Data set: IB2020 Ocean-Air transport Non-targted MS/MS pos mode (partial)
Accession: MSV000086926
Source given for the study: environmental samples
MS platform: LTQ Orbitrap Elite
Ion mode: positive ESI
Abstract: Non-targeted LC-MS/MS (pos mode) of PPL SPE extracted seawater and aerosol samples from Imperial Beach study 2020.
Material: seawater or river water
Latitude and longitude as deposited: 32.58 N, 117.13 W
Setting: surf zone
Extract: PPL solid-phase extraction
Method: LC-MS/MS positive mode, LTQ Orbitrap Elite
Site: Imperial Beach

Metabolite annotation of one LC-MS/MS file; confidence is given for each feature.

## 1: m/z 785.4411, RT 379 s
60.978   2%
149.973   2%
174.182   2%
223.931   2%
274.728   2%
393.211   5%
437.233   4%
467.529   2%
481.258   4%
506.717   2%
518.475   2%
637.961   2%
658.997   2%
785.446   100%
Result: Not annotated.

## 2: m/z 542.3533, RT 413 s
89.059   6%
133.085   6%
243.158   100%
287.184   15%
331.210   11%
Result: Peaks explained: 287.184 C15H27O5+, 243.158 C13H23O4+, 89.059 C4H9O2+. C25H52NO11+; most likely C25H48O11 as [M+NH4]+. No structure assigned.
Chance of each structure for C25H48O11 [M+NH4]+: O=C(O)CCCCCCCCCC(=O)OCCOCCOCCOCCOCCOCCOCCO (in silico), p=0.16; other, p=0.84

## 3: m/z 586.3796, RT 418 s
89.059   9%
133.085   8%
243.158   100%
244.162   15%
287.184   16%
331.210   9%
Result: Main product ions: 287.184 C15H27O5+, 243.158 C13H23O4+, 89.059 C4H9O2+. C27H56NO12+; most likely C27H52O12 as [M+NH4]+. No structure assigned.
Chance of each structure for C27H52O12 [M+NH4]+: O=C(CCCCCCCCCC(=O)OCCOCCOCCOCCO)OCCOCCOCCOCCO (in silico), p=0.15; other, p=0.85

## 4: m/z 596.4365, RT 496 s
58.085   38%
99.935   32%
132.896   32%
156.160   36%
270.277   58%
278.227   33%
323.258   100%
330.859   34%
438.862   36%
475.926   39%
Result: Unknown.

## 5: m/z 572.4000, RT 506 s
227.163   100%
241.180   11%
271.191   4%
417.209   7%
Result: Not annotated.

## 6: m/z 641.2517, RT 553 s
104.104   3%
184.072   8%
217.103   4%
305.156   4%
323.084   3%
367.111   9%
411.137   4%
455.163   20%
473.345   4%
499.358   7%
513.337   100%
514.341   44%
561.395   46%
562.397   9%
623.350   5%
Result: No confident match or formula.
